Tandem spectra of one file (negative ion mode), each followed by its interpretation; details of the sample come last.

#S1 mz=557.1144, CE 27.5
71.014|157 (C3H3O2-),72.993|35,115.004|445 (C4H3O4-),125.024|47 (C6H5O3-),133.014|999 (C4H5O5-),169.014|83 (C7H5O5-),423.093|229 (C19H19O11-)
ID: Ion formula C23H25O16-; adduct and structure open. Estimated probability 0.91.

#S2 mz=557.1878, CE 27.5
59.014|79 (C2H3O2-),61.988|69,69.034|19,71.014|47 (C3H3O2-),73.029|24 (C3H5O2-),83.014|21,97.029|27 (C5H5O2-),101.024|27 (C4H5O3-),107.014|19,108.022|41,109.030|70 (C6H5O2-),123.009|80,124.017|164 (C6H4O3-•),125.024|446 (C6H5O3-),126.904|35,133.066|18,137.024|58 (C7H5O3-),139.113|25 (C9H15O-),149.996|203,151.003|19,168.006|591 (C7H4O5-•),169.014|124 (C7H5O5-),183.103|19,303.218|56,313.057|24 (C13H13O9-),391.103|52 (C19H19O9-),497.166|26 (C23H29O12- loss of C2H4O2),557.187|999 (precursor)
ID: Ion formula C25H33O14-; adduct and structure open. Estimated probability 0.93.

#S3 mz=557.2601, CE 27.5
59.014|999 (C2H3O2-),71.014|211 (C3H3O2-),73.029|349 (C3H5O2-),80.917|74,85.029|100 (C4H5O2-),87.009|80 (C3H3O3-),87.045|40 (C4H7O2-),89.024|215 (C3H5O3-),101.024|536 (C4H5O3-),103.040|232 (C4H7O3-),115.040|97 (C5H7O3-),119.035|111 (C4H7O4-),131.035|78 (C5H7O4-),143.035|121 (C6H7O4-),145.051|72 (C6H9O4-),163.061|927 (C6H11O5-),205.072|213 (C8H13O6-),265.092|79 (C10H17O8-)
ID: Ion formula C27H41O12-; adduct and structure open. Estimated probability 0.98.

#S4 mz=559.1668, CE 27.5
123.009|49,124.017|235 (C6H4O3-•),125.024|999 (C6H5O3-),287.077|392 (C12H15O8-)
ID: Tentative composition C24H31O15-. Estimated probability 0.80.

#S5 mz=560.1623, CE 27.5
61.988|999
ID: The ion is best explained as C23H30NO15-.

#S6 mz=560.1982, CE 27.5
59.014|129 (C2H3O2-),61.988|520,83.014|35,108.022|133 (C6H4O2-•),109.030|514 (C6H5O2-),125.025|31,139.113|96 (C9H15O-),169.014|36,181.123|33,183.103|199 (C10H15O3-),225.113|44 (C12H17O4-),243.124|31,497.203|999,498.206|54
ID: Formula only (level 4): ion C24H34NO14-; adduct uncertain.

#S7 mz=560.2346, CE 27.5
59.014|821 (C2H3O2-),61.988|243,71.014|559 (C3H3O2-),73.029|130 (C3H5O2-),85.029|99 (C4H5O2-),89.024|920 (C3H5O3-),93.035|51 (C6H5O-),101.024|567 (C4H5O3-),109.030|40 (C6H5O2-),113.024|123 (C5H5O3-),119.035|81 (C4H7O4-),125.024|74 (C6H5O3-),131.035|335 (C5H7O4-),134.039|31,137.024|84 (C7H5O3-),149.046|999 (C5H9O5-),161.045|60 (C6H9O5-),169.015|57 (C7H5O5-),191.056|201 (C7H11O6-),287.091|120,293.088|53 (C11H17O9-),474.724|35,507.580|36,517.264|92,524.346|33,544.217|39
ID: Tentative composition C25H38NO13-. Estimated probability 0.63.

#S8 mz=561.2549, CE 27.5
59.014|998 (C2H3O2-),71.014|699 (C3H3O2-),73.029|150 (C3H5O2-),85.029|100 (C4H5O2-),89.024|992 (C3H5O3-),101.024|477 (C4H5O3-),113.024|128 (C5H5O3-),119.035|74 (C4H7O4-),125.025|82 (C6H5O3-),131.035|329 (C5H7O4-),143.035|34,149.046|999 (C5H9O5-),161.045|47 (C6H9O5-),191.056|153 (C7H11O6-),207.140|47 (C13H19O2-),293.087|136 (C11H17O9-),311.099|41 (C11H19O10-),501.233|60 (C24H37O11- loss of C2H4O2)
ID: Ion formula C26H41O13-; adduct and structure open. Estimated probability 0.99.

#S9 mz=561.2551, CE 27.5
59.014|898 (C2H3O2-),71.014|599 (C3H3O2-),73.029|130 (C3H5O2-),85.029|102 (C4H5O2-),89.024|925 (C3H5O3-),101.024|504 (C4H5O3-),113.024|94 (C5H5O3-),119.035|72 (C4H7O4-),131.035|275 (C5H7O4-),149.046|999 (C5H9O5-),161.045|34,191.056|155 (C7H11O6-),193.066|374 (C14H9O-),311.098|74 (C11H19O10-),501.235|33
ID: Ion formula C26H41O13-; adduct and structure open. Estimated probability 0.99.

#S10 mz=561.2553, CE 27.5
57.034|35,59.014|569 (C2H3O2-),61.988|173,71.014|603 (C3H3O2-),73.029|205 (C3H5O2-),82.954|40,83.014|66,84.951|34,85.030|240 (C4H5O2-),87.009|49,89.024|390 (C3H5O3-),95.014|41,96.960|33,99.009|53 (C4H3O3-),101.024|452 (C4H5O3-),109.030|87,113.024|202 (C5H5O3-),119.035|45,125.024|63,131.035|66 (C5H7O4-),149.046|209 (C5H9O5-),161.046|216 (C6H9O5-),169.015|38,175.024|46,191.056|62 (C7H11O6-),369.191|587 (C19H29O7-),498.206|177,501.234|999 (C24H37O11- loss of C2H4O2),502.237|59,518.234|35,525.284|54
ID: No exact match. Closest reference: a known compound, CC1(C)C2CC=C(COC3OC(COC4OCC(O)(CO)C4O)C(O)C(O)C3O)C1C2 ([M+CH3COO]- 505.2291), shifted by +56.0262 (+C3H4O). So [M+CH3COO]- of C24H38O11. The scaffold is a hypothesis.

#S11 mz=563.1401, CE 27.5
61.988|42,101.061|67 (C5H9O2-),107.014|29,123.009|36,124.017|70 (C6H4O3-•),125.024|121 (C6H5O3-),145.029|51 (C9H5O2-),161.024|104 (C9H5O3-),162.032|59 (C9H6O3-•),163.040|35 (C9H7O3-),165.019|38 (C8H5O4-),168.006|69 (C7H4O5-•),169.014|90 (C7H5O5-),173.024|35,177.020|32 (C9H5O4-),183.030|50 (C8H7O5-),189.019|34,190.027|101 (C10H6O4-•),191.035|98 (C10H7O4-),192.007|80,193.014|75 (C9H5O5-),205.014|77,206.022|104 (C10H6O5-•),207.030|174 (C10H7O5-),211.025|57 (C9H7O6-),234.017|211 (C11H6O6-•),235.025|191 (C11H7O6-),249.040|83 (C12H9O6-),277.035|39 (C13H9O7-),294.038|30 (C13H10O8-•),295.044|36,309.062|33 (C14H13O8-),397.114|102 (C18H21O10-),411.128|38,461.072|47 (C21H17O12-),563.140|999 (precursor)
ID: Ion formula C26H27O14-; adduct and structure open. Estimated probability 0.98.

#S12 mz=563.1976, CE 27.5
59.014|999 (C2H3O2-),71.014|606 (C3H3O2-),73.030|68 (C3H5O2-),85.030|255 (C4H5O2-),89.024|698 (C3H5O3-),93.035|36,95.014|54 (C5H3O2-),101.024|300 (C4H5O3-),108.021|118 (C6H4O2-•),109.030|310 (C6H5O2-),111.045|57 (C6H7O2-),113.024|233 (C5H5O3-),119.035|222 (C4H7O4-),137.097|183 (C9H13O-),143.035|47 (C6H7O4-),161.045|208 (C6H9O5-),179.056|175 (C6H11O6-),191.056|317 (C7H11O6-),255.088|84 (C12H15O6-),271.083|83 (C12H15O7-),339.108|49 (C16H19O8-),365.122|126
ID: Ion formula C24H35O15-; adduct and structure open. Estimated probability 0.99.

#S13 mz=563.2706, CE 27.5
59.014|618 (C2H3O2-),61.988|101,71.014|420 (C3H3O2-),73.029|110 (C3H5O2-),83.014|47 (C4H3O2-),85.029|157 (C4H5O2-),87.009|63 (C3H3O3-),89.024|313 (C3H5O3-),101.024|334 (C4H5O3-),113.024|187 (C5H5O3-),119.035|126 (C4H7O4-),131.035|37,149.046|70 (C5H9O5-),161.046|124 (C6H9O5-),371.207|534 (C19H31O7-),503.250|999 (C24H39O11- loss of C2H4O2),504.253|63
ID: Ion formula C26H43O13-; adduct and structure open. Estimated probability 0.96.

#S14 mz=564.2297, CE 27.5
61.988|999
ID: Formula only (level 4): ion C24H38NO14-; adduct uncertain.

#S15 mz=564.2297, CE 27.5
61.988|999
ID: Precursor ion composition C24H38NO14-; no structure assigned.

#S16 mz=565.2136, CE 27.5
59.014|602 (C2H3O2-),71.014|279 (C3H3O2-),84.951|34,85.030|64 (C4H5O2-),89.025|288 (C3H5O3-),95.014|32,99.045|49 (C5H7O2-),101.024|151 (C4H5O3-),113.024|143 (C5H5O3-),119.035|122 (C4H7O4-),124.053|32,135.045|39,135.118|52 (C10H15-),161.046|36,161.097|90 (C11H13O-),179.056|101 (C6H11O6-),179.108|413 (C11H15O2-),223.098|999 (C12H15O4-),265.108|59 (C14H17O5-),385.151|197 (C18H25O9-),403.161|804 (C18H27O10-),565.215|212 (precursor)
ID: Ion formula C24H37O15-; adduct and structure open. Estimated probability 1.00.

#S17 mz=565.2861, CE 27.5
59.014|645 (C2H3O2-),61.988|79,71.014|481 (C3H3O2-),73.029|112 (C3H5O2-),83.014|36,85.029|150 (C4H5O2-),87.009|38,89.024|338 (C3H5O3-),101.024|351 (C4H5O3-),109.029|34,113.025|160 (C5H5O3-),116.928|36,119.035|95 (C4H7O4-),125.025|49 (C6H5O3-),131.035|51 (C5H7O4-),149.046|65 (C5H9O5-),161.046|177 (C6H9O5-),329.228|32,373.176|41,373.223|698 (C19H33O7-),385.259|67 (C21H37O6-),403.271|100 (C21H39O7-),505.265|999 (C24H41O11- loss of C2H4O2),506.264|73
ID: Ion formula C26H45O13-; adduct and structure open. Estimated probability 0.98.

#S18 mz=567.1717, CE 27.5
59.014|62 (C2H3O2-),67.019|14 (C4H3O-),69.034|8 (C4H5O-),71.014|70 (C3H3O2-),73.029|30,79.019|17 (C5H3O-),83.014|22 (C4H3O2-),85.030|45 (C4H5O2-),87.009|8 (C3H3O3-),95.014|23 (C5H3O2-),97.029|12 (C5H5O2-),101.024|51 (C4H5O3-),107.014|44,109.029|12 (C6H5O2-),111.009|16 (C5H3O3-),113.024|30 (C5H5O3-),116.928|10,123.009|231,124.017|111 (C6H4O3-•),125.024|156 (C6H5O3-),135.008|9,136.988|13,139.004|36,139.113|9,140.011|27 (C6H4O4-•),141.019|44 (C6H5O4-),151.004|144,153.019|9,161.046|16,168.006|41 (C7H4O5-•),169.014|174 (C7H5O5-),183.102|10,243.124|26,297.060|15,459.113|12,567.171|999 (precursor)
ID: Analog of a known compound (CC(C)(O)C=C1C(=O)C(C)(C)C(=O)C(C)(C)C1(O)OC1OC(COC(=O)c2cc(O)c(O)c(O)c2)C(O)C(O)C1O); mass difference -16.0313, -CH4. That gives C26H32O14 ([M-H]-). The scaffold is a hypothesis.

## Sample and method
Species named by the depositors: Bergenia purpurascens
Acquired on: Q Exactive
Data set: Reference metabolome of Bergenia purpurascens, several tissues, redundant spectra removed
